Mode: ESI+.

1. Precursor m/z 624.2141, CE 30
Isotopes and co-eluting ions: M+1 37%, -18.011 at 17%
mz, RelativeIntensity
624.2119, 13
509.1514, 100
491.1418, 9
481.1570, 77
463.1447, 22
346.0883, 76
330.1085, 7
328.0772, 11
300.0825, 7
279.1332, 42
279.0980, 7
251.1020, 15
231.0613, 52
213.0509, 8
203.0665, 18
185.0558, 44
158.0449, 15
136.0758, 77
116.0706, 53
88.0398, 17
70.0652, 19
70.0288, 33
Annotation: C26H34N5O13+; most likely C26H33N5O13 as [M+H]+. No structure assigned. (p = 0.98). Elutes at 314 s.
Peak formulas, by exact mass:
  m/z 70.0288 C3H4NO+
  m/z 70.0652 C4H8N+
  m/z 88.0398 C3H6NO2+
  m/z 116.0706 C5H10NO2+
  m/z 136.0758 C8H10NO+
  m/z 158.0449 C6H8NO4+
  m/z 185.0558 C7H9N2O4+
  m/z 203.0665 C7H11N2O5+
  m/z 213.0509 C8H9N2O5+
  m/z 231.0613 C8H11N2O6+
  m/z 251.1020 C12H15N2O4+
  m/z 279.0980 C13H15N2O5+
  m/z 300.0825 C11H14N3O7+
  m/z 328.0772 C12H14N3O8+
  m/z 330.1085 C16H16N3O5+
  m/z 346.0883 C12H16N3O9+
  m/z 463.1447 C19H27O13+
  m/z 481.1570 C20H25N4O10+
  m/z 491.1418 C21H23N4O10+
  m/z 509.1514 C21H25N4O11+
  m/z 624.2119 C26H34N5O13+ precursor

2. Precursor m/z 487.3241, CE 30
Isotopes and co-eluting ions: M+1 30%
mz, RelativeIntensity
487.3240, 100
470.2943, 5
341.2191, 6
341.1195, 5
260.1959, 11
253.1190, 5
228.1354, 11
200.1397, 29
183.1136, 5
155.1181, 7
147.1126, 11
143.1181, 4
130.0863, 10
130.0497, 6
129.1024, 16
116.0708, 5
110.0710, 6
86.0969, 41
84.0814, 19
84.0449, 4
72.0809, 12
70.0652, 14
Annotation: C22H43N6O6+; most likely C22H42N6O6 as [M+H]+. No structure assigned. Class: Polypeptides. (p = 0.97). Elutes at 315 s.
Peak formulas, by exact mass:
  m/z 70.0652 C4H8N+
  m/z 72.0809 C4H10N+
  m/z 84.0449 C4H6NO+
  m/z 84.0814 C5H10N+
  m/z 86.0969 C5H12N+
  m/z 110.0710 C5H8N3+
  m/z 116.0708 C5H10NO2+
  m/z 129.1024 C6H13N2O+
  m/z 130.0497 C5H8NO3+
  m/z 130.0863 C6H12NO2+
  m/z 143.1181 C7H15N2O+
  m/z 147.1126 C6H15N2O2+
  m/z 155.1181 C8H15N2O+
  m/z 183.1136 C9H15N2O2+
  m/z 200.1397 C9H18N3O2+
  m/z 341.2191 C16H29N4O4+
  m/z 487.3240 C22H43N6O6+ precursor

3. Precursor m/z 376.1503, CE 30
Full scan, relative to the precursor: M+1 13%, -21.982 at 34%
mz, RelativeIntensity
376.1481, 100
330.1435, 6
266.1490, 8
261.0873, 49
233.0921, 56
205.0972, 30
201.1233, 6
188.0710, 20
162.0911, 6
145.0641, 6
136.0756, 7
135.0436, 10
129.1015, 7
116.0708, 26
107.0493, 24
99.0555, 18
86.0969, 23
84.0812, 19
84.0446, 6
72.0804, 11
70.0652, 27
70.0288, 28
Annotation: No annotation. Elutes at 315 s.

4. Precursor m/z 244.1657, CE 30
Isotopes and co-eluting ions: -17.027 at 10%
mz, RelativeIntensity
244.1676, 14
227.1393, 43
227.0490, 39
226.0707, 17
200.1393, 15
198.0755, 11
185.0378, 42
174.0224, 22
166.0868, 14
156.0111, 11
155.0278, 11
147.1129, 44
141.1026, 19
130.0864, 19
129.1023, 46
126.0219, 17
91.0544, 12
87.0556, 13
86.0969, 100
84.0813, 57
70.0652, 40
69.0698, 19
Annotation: Composition C11H22N3O3+; not identified further. (p = 1.00). Elutes at 316 s.
Peak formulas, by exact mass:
  m/z 69.0698 C5H9+
  m/z 70.0652 C4H8N+
  m/z 84.0813 C5H10N+
  m/z 86.0969 C5H12N+
  m/z 87.0556 C3H7N2O+
  m/z 91.0544 C7H7+
  m/z 129.1023 C6H13N2O+
  m/z 130.0864 C6H12NO2+
  m/z 141.1026 C7H13N2O+
  m/z 147.1129 C6H15N2O2+
  m/z 166.0868 C9H12NO2+
  m/z 200.1393 C9H18N3O2+
  m/z 227.1393 C11H19N2O3+
  m/z 244.1676 C11H22N3O3+ precursor

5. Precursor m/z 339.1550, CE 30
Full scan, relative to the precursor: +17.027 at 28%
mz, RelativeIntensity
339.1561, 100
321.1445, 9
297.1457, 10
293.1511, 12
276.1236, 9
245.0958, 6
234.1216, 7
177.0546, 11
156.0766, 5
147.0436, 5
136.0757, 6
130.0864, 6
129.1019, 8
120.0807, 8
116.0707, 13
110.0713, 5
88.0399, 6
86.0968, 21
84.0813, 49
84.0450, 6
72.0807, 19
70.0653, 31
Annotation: Best ion formula, uncertain: C16H23N2O6+. (p = 0.89). Elutes at 316 s.
Peak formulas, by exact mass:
  m/z 70.0653 C4H8N+
  m/z 72.0807 C4H10N+
  m/z 84.0450 C4H6NO+
  m/z 84.0813 C5H10N+
  m/z 86.0968 C5H12N+
  m/z 88.0399 C3H6NO2+
  m/z 116.0707 C5H10NO2+
  m/z 120.0807 C8H10N+
  m/z 129.1019 C6H13N2O+
  m/z 130.0864 C6H12NO2+
  m/z 136.0757 C8H10NO+
  m/z 147.0436 C9H7O2+
  m/z 177.0546 C10H9O3+
  m/z 276.1236 C15H18NO4+
  m/z 297.1457 C14H21N2O5+
  m/z 321.1445 C16H21N2O5+
  m/z 339.1561 C16H23N2O6+ precursor

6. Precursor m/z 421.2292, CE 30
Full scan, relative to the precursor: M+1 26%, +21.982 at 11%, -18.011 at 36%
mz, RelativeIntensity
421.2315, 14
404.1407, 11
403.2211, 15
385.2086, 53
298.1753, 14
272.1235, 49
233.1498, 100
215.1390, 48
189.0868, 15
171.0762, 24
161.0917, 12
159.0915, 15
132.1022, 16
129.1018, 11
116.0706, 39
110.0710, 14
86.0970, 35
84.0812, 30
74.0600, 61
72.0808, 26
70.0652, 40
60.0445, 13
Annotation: C17H33N4O8+; most likely C17H32N4O8 as [M+H]+. No structure assigned. (p = 0.96). Elutes at 317 s.
Peak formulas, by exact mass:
  m/z 60.0445 C2H6NO+
  m/z 70.0652 C4H8N+
  m/z 72.0808 C4H10N+
  m/z 74.0600 C3H8NO+
  m/z 84.0812 C5H10N+
  m/z 86.0970 C5H12N+
  m/z 110.0710 C5H8N3+
  m/z 116.0706 C5H10NO2+
  m/z 129.1018 C6H13N2O+
  m/z 132.1022 C6H14NO2+
  m/z 159.0915 C10H11N2+
  m/z 161.0917 C6H13N2O3+
  m/z 171.0762 C7H11N2O3+
  m/z 189.0868 C7H13N2O4+
  m/z 215.1390 C10H19N2O3+
  m/z 233.1498 C10H21N2O4+
  m/z 272.1235 C11H18N3O5+
  m/z 385.2086 C17H29N4O6+
  m/z 421.2315 C17H33N4O8+ precursor

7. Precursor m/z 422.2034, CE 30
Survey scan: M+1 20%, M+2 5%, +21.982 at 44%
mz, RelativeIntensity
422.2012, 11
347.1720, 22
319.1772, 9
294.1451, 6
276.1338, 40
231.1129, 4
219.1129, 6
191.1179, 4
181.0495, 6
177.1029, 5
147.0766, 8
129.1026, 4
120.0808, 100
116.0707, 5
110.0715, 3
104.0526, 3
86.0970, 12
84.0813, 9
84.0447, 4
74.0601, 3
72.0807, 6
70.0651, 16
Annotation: C19H28N5O6+; most likely C19H27N5O6 as [M+H]+. No structure assigned. Class: Polypeptides. (p = 0.98). Elutes at 317 s.
Peak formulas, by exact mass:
  m/z 70.0651 C4H8N+
  m/z 72.0807 C4H10N+
  m/z 84.0813 C5H10N+
  m/z 86.0970 C5H12N+
  m/z 116.0707 C5H10NO2+
  m/z 120.0808 C8H10N+
  m/z 147.0766 C5H11N2O3+
  m/z 177.1029 C10H13N2O+
  m/z 181.0495 C9H9O4+
  m/z 191.1179 C11H15N2O+
  m/z 219.1129 C12H15N2O2+
  m/z 231.1129 C13H15N2O2+
  m/z 276.1338 C14H18N3O3+
  m/z 294.1451 C14H20N3O4+
  m/z 319.1772 C16H23N4O3+
  m/z 347.1720 C17H23N4O4+
  m/z 422.2012 C19H28N5O6+ precursor

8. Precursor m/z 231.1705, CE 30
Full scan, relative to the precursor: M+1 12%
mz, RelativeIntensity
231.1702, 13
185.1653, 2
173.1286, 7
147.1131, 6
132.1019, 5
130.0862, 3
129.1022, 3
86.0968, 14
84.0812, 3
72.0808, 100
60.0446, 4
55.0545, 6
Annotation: Composition C11H23N2O3+; not identified further. Class: Carboxylic acids and derivatives. (p = 1.00). Elutes at 318 s.
Peak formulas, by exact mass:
  m/z 55.0545 C4H7+
  m/z 72.0808 C4H10N+
  m/z 86.0968 C5H12N+
  m/z 132.1019 C6H14NO2+
  m/z 147.1131 C6H15N2O2+
  m/z 173.1286 C8H17N2O2+
  m/z 231.1702 C11H23N2O3+ precursor

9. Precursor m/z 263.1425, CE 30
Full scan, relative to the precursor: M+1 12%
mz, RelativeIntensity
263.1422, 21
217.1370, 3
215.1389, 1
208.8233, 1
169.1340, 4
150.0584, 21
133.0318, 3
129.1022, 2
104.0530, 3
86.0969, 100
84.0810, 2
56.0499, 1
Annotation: [M+H]+, C11H22N2O3S, CCC(C)C(N)C(=O)NC(CCSC)C(=O)O, H-Ile-Met-OH [level 2] Stereochemistry is not determined. Elutes at 319 s.
Peak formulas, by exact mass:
  m/z 56.0499 C3H6N+
  m/z 84.0810 C5H10N+
  m/z 86.0969 C5H12N+
  m/z 104.0530 C4H10NS+
  m/z 133.0318 C5H9O2S+
  m/z 150.0584 C5H12NO2S+
  m/z 169.1340 C9H17N2O+
  m/z 215.1389 C10H19N2O3+
  m/z 217.1370 C10H21N2OS+
  m/z 263.1422 C11H23N2O3S+ precursor

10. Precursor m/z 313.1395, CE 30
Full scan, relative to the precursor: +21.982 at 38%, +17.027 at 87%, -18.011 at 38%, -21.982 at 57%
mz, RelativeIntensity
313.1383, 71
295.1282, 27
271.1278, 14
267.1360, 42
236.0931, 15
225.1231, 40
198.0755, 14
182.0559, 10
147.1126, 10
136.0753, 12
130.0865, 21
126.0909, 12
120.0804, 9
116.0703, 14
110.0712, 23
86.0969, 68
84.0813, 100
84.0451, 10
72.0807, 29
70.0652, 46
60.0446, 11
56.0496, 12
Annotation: Composition C14H21N2O6+; not identified further. (p = 0.99). Elutes at 319 s.
Peak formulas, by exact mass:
  m/z 56.0496 C3H6N+
  m/z 60.0446 C2H6NO+
  m/z 70.0652 C4H8N+
  m/z 72.0807 C4H10N+
  m/z 84.0451 C4H6NO+
  m/z 84.0813 C5H10N+
  m/z 86.0969 C5H12N+
  m/z 116.0703 C5H10NO2+
  m/z 120.0804 C8H10N+
  m/z 126.0909 C7H12NO+
  m/z 130.0865 C6H12NO2+
  m/z 136.0753 C8H10NO+
  m/z 147.1126 C6H15N2O2+
  m/z 198.0755 C9H12NO4+
  m/z 225.1231 C11H17N2O3+
  m/z 295.1282 C14H19N2O5+
  m/z 313.1383 C14H21N2O6+ precursor

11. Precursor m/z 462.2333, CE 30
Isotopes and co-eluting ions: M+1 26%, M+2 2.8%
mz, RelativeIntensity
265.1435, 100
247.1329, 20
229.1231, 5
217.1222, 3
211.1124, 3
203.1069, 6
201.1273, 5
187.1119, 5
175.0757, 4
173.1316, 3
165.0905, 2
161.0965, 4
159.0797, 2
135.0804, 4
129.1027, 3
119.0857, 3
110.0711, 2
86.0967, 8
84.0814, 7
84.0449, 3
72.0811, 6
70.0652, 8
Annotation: Composition C21H36NO10+; not identified further. Class: Prenol lipids. (p = 0.92). Elutes at 320 s.
Peak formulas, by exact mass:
  m/z 175.0757 C11H11O2+
  m/z 187.1119 C13H15O+
  m/z 201.1273 C14H17O+
  m/z 203.1069 C13H15O2+
  m/z 229.1231 C15H17O2+
  m/z 247.1329 C15H19O3+
  m/z 265.1435 C15H21O4+

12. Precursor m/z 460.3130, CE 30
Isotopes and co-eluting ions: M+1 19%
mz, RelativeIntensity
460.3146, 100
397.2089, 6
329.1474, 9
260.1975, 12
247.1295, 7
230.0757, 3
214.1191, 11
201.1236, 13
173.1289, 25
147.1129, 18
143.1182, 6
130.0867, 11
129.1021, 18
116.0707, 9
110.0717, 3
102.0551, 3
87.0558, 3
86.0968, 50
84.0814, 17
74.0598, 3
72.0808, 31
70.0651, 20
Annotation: C21H42N5O6+; most likely C21H41N5O6 as [M+H]+. No structure assigned. Class: Polypeptides. (p = 0.96). Elutes at 320 s.
Peak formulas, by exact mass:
  m/z 70.0651 C4H8N+
  m/z 72.0808 C4H10N+
  m/z 74.0598 C3H8NO+
  m/z 84.0814 C5H10N+
  m/z 86.0968 C5H12N+
  m/z 87.0558 C3H7N2O+
  m/z 102.0551 C4H8NO2+
  m/z 110.0717 C5H8N3+
  m/z 116.0707 C5H10NO2+
  m/z 129.1021 C6H13N2O+
  m/z 130.0867 C6H12NO2+
  m/z 143.1182 C7H15N2O+
  m/z 147.1129 C6H15N2O2+
  m/z 173.1289 C8H17N2O2+
  m/z 201.1236 C9H17N2O3+
  m/z 214.1191 C9H16N3O3+
  m/z 247.1295 C10H19N2O5+
  m/z 260.1975 C12H26N3O3+
  m/z 460.3146 C21H42N5O6+ precursor

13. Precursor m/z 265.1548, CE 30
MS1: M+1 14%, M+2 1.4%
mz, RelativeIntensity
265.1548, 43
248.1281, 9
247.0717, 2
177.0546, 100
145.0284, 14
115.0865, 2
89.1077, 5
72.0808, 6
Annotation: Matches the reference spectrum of Feruloylputrescine. Formula C14H20N2O3, ion [M+H]+, structure COc1cc(C=CC(=O)NCCCCN)ccc1O. Elutes at 321 s.
Peak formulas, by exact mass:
  m/z 72.0808 C4H10N+ (*CCCCN)
  m/z 89.1077 C4H13N2+ (*NCCCCN)
  m/z 115.0865 C5H11N2O+ (*C(=O)NCCCCN)
  m/z 145.0284 C9H5O2+
  m/z 177.0546 C10H9O3+ feruloyl acylium
  m/z 248.1281 C14H18NO3+
  m/z 265.1548 C14H21N2O3+ precursor

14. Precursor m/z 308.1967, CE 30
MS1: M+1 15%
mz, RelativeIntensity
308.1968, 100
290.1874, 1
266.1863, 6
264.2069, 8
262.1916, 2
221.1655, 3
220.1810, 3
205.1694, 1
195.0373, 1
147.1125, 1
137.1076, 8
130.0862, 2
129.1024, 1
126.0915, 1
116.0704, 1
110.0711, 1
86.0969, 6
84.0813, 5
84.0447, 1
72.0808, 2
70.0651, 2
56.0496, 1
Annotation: Composition C16H26N3O3+; not identified further. (p = 0.99). Elutes at 322 s.
Peak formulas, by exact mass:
  m/z 56.0496 C3H6N+
  m/z 70.0651 C4H8N+
  m/z 72.0808 C4H10N+
  m/z 84.0447 C4H6NO+
  m/z 84.0813 C5H10N+
  m/z 86.0969 C5H12N+
  m/z 110.0711 C5H8N3+
  m/z 116.0704 C5H10NO2+
  m/z 126.0915 C7H12NO+
  m/z 129.1024 C6H13N2O+
  m/z 130.0862 C6H12NO2+
  m/z 137.1076 C8H13N2+
  m/z 147.1125 C6H15N2O2+
  m/z 205.1694 C13H21N2+
  m/z 220.1810 C13H22N3+
  m/z 221.1655 C13H21N2O+
  m/z 262.1916 C15H24N3O+
  m/z 264.2069 C15H26N3O+
  m/z 266.1863 C14H24N3O2+
  m/z 290.1874 C16H24N3O2+
  m/z 308.1968 C16H26N3O3+ precursor

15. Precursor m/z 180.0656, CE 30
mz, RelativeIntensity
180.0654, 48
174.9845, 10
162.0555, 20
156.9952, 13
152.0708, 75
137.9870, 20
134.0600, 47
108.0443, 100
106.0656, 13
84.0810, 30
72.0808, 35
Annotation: Composition C9H10NO3+; not identified further. (p = 0.99). Elutes at 322 s.
Peak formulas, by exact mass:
  m/z 106.0656 C7H8N+
  m/z 108.0443 C6H6NO+
  m/z 134.0600 C8H8NO+
  m/z 152.0708 C8H10NO2+
  m/z 162.0555 C9H8NO2+
  m/z 180.0654 C9H10NO3+ precursor

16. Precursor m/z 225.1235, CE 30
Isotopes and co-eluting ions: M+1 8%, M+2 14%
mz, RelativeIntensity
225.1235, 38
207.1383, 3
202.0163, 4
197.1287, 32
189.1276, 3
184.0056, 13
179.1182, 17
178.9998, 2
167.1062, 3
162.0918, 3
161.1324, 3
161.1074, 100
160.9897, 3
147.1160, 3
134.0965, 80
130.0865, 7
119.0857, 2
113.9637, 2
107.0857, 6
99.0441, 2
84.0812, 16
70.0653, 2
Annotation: Composition C11H17N2O3+; not identified further. (p = 0.92). Elutes at 323 s.
Peak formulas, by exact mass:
  m/z 84.0812 C5H10N+
  m/z 107.0857 C8H11+
  m/z 130.0865 C6H12NO2+
  m/z 134.0965 C9H12N+
  m/z 161.1074 C10H13N2+
  m/z 179.1182 C10H15N2O+
  m/z 197.1287 C10H17N2O2+
  m/z 225.1235 C11H17N2O3+ precursor

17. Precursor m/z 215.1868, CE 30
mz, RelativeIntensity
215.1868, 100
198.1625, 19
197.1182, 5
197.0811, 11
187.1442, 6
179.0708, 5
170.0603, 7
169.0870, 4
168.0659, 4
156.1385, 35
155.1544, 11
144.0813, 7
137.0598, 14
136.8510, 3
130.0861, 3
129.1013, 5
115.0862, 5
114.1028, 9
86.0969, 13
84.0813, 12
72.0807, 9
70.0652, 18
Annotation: C10H23N4O+; most likely C10H22N4O as [M+H]+. No structure assigned. (p = 0.94). Elutes at 323 s.
Peak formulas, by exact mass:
  m/z 70.0652 C4H8N+
  m/z 72.0807 C4H10N+
  m/z 84.0813 C5H10N+
  m/z 86.0969 C5H12N+
  m/z 114.1028 C5H12N3+
  m/z 115.0862 C5H11N2O+
  m/z 155.1544 C9H19N2+
  m/z 156.1385 C9H18NO+
  m/z 215.1868 C10H23N4O+ precursor
Possible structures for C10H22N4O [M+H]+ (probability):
  8% CC(C)CC(=O)NCCCCNC(=N)N (in silico)
  3% N-[4-(diaminomethylideneamino)butyl]pentanamide, CCCCC(=O)NCCCCNC(=N)N (in silico)
  89% none of these

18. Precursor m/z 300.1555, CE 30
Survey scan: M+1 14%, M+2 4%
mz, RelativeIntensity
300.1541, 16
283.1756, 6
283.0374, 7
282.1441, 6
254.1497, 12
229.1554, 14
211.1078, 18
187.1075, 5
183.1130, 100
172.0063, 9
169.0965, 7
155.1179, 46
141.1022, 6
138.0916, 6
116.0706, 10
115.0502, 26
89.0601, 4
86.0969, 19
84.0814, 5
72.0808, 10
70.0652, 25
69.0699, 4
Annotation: Composition C13H22N3O5+; not identified further. (p = 0.99). Elutes at 324 s.
Peak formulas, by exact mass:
  m/z 69.0699 C5H9+
  m/z 70.0652 C4H8N+
  m/z 72.0808 C4H10N+
  m/z 84.0814 C5H10N+
  m/z 86.0969 C5H12N+
  m/z 89.0601 C4H9O2+
  m/z 115.0502 C4H7N2O2+
  m/z 116.0706 C5H10NO2+
  m/z 138.0916 C8H12NO+
  m/z 141.1022 C7H13N2O+
  m/z 155.1179 C8H15N2O+
  m/z 169.0965 C8H13N2O2+
  m/z 183.1130 C9H15N2O2+
  m/z 187.1075 C8H15N2O3+
  m/z 211.1078 C10H15N2O3+
  m/z 229.1554 C11H21N2O3+
  m/z 254.1497 C12H20N3O3+
  m/z 300.1541 C13H22N3O5+ precursor

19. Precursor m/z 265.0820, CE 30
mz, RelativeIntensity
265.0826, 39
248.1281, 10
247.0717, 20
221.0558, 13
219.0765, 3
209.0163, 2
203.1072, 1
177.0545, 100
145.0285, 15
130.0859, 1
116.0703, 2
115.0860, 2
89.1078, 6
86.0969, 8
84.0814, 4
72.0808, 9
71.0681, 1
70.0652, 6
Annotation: Composition C12H13N2O5+; not identified further. (p = 0.93). Elutes at 324 s.
Peak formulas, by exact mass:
  m/z 70.0652 C4H8N+
  m/z 145.0285 C9H5O2+
  m/z 177.0545 C10H9O3+
  m/z 221.0558 C10H9N2O4+
  m/z 247.0717 C12H11N2O4+
  m/z 265.0826 C12H13N2O5+ precursor

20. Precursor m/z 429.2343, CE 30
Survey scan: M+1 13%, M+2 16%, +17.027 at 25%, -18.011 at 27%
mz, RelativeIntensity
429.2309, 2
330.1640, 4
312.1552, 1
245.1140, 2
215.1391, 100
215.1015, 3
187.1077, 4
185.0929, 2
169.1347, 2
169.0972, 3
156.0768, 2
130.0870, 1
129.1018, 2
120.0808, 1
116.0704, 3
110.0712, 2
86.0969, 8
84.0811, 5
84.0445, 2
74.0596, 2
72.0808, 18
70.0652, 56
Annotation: C19H33N4O7+; most likely C19H32N4O7 as [M+H]+. No structure assigned. (p = 0.99). Elutes at 324 s.
Peak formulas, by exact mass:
  m/z 70.0652 C4H8N+
  m/z 72.0808 C4H10N+
  m/z 84.0811 C5H10N+
  m/z 86.0969 C5H12N+
  m/z 215.1391 C10H19N2O3+
  m/z 429.2309 C19H33N4O7+ precursor
Possible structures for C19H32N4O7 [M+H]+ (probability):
  22% CC(C)C(N)C(=O)NC(CC(=O)O)C(=O)N1CCCC1C(=O)NC(C(=O)O)C(C)C (in silico)
  78% none of these

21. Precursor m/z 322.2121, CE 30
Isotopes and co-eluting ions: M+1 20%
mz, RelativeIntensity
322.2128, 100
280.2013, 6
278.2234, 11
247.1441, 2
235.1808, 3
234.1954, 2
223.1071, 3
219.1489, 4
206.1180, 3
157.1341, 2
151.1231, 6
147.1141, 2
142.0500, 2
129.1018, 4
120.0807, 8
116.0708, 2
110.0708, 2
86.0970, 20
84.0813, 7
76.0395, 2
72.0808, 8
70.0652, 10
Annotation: Composition C17H28N3O3+; not identified further. (p = 0.97). Elutes at 325 s.
Peak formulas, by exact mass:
  m/z 70.0652 C4H8N+
  m/z 72.0808 C4H10N+
  m/z 76.0395 C2H6NO2+
  m/z 84.0813 C5H10N+
  m/z 86.0970 C5H12N+
  m/z 110.0708 C5H8N3+
  m/z 116.0708 C5H10NO2+
  m/z 120.0807 C8H10N+
  m/z 129.1018 C6H13N2O+
  m/z 142.0500 C6H8NO3+
  m/z 151.1231 C9H15N2+
  m/z 157.1341 C8H17N2O+
  m/z 206.1180 C12H16NO2+
  m/z 219.1489 C13H19N2O+
  m/z 223.1071 C11H15N2O3+
  m/z 235.1808 C14H23N2O+
  m/z 247.1441 C14H19N2O2+
  m/z 278.2234 C16H28N3O+
  m/z 280.2013 C15H26N3O2+
  m/z 322.2128 C17H28N3O3+ precursor

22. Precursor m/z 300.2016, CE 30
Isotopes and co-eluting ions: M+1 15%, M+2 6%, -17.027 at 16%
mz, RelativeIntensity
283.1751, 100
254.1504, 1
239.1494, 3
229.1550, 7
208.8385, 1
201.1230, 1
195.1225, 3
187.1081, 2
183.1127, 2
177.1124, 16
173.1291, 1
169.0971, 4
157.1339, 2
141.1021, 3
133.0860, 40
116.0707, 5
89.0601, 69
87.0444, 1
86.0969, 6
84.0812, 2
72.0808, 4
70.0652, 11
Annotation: Best structure, with high confidence: Hexaethylene glycol, OCCOCCOCCOCCOCCOCCO (C12H26O7, [M+NH4]+). Class: Organooxygen compounds. (p = 0.91). Elutes at 327 s.
Peak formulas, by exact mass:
  m/z 89.0601 C4H9O2+ (*CCOCCO)
  m/z 133.0860 C6H13O3+ (*CCOCCOCCO)
  m/z 283.1751 C12H27O7+
Possible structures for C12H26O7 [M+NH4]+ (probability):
  91% Hexaethylene glycol, OCCOCCOCCOCCOCCOCCO
  9% none of these

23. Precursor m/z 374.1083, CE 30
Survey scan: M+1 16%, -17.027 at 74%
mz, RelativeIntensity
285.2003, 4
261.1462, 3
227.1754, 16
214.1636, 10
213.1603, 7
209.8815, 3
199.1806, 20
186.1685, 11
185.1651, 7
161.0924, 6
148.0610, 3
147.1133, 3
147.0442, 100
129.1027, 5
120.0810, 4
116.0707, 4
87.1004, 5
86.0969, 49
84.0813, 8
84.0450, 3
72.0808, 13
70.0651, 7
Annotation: Composition C15H20NO10+; not identified further. (p = 0.93). Elutes at 327 s.
Peak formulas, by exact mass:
  m/z 147.0442 C9H7O2+

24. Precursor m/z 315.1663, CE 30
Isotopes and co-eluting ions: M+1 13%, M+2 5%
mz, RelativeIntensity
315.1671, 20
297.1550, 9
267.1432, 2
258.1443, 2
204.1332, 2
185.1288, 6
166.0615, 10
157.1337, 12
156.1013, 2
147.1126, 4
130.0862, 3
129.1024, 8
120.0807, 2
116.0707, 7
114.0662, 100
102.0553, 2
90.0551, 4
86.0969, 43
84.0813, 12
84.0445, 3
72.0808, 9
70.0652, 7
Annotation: Best formula C13H22N4O5 as [M+H]+; not identified further. Elutes at 328 s.
Peak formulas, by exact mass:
  m/z 70.0652 C4H8N+
  m/z 72.0808 C4H10N+
  m/z 84.0813 C5H10N+
  m/z 86.0969 C5H12N+
  m/z 114.0662 C4H8N3O+
  m/z 129.1024 C6H13N2O+
  m/z 157.1337 C8H17N2O+
  m/z 166.0615 C7H8N3O2+
  m/z 185.1288 C9H17N2O2+
  m/z 297.1550 C13H21N4O4+
  m/z 315.1671 C13H23N4O5+ precursor

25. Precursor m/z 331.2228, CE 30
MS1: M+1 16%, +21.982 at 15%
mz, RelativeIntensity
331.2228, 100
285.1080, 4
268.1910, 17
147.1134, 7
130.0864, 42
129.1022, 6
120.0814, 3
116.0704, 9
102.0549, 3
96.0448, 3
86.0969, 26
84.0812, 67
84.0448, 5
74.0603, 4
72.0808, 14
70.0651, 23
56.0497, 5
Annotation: C16H31N2O5+; most likely C16H30N2O5 as [M+H]+. No structure assigned. Class: Carboxylic acids and derivatives. (p = 0.94). Elutes at 328 s.
Peak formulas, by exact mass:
  m/z 56.0497 C3H6N+
  m/z 70.0651 C4H8N+
  m/z 72.0808 C4H10N+
  m/z 74.0603 C3H8NO+
  m/z 84.0448 C4H6NO+
  m/z 84.0812 C5H10N+
  m/z 86.0969 C5H12N+
  m/z 96.0448 C5H6NO+
  m/z 102.0549 C4H8NO2+
  m/z 116.0704 C5H10NO2+
  m/z 120.0814 C8H10N+
  m/z 129.1022 C6H13N2O+
  m/z 130.0864 C6H12NO2+
  m/z 147.1134 C6H15N2O2+
  m/z 268.1910 C15H26NO3+
  m/z 331.2228 C16H31N2O5+ precursor
Possible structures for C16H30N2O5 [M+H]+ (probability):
  12% NC(CCCCNC(=O)CCCCCCCCC(=O)O)C(=O)O (in silico)
  7% NCCCCC(NC(=O)CCCCCCCCC(=O)O)C(=O)O (in silico)
  81% none of these

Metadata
Mass spectrometer: Thermo Q Exactive Orbitrap
Preparation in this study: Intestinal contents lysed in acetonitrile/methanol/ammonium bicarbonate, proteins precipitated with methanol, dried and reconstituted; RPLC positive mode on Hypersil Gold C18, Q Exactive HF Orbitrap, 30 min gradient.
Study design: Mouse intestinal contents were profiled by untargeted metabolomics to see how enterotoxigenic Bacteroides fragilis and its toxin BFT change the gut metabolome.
Run type: pooled QC
Sample metadata: chromatography: Reversed phase; Thermo Hypersil GOLD aQ (100 x 2.1mm,1.9um); material: Feces
Dataset: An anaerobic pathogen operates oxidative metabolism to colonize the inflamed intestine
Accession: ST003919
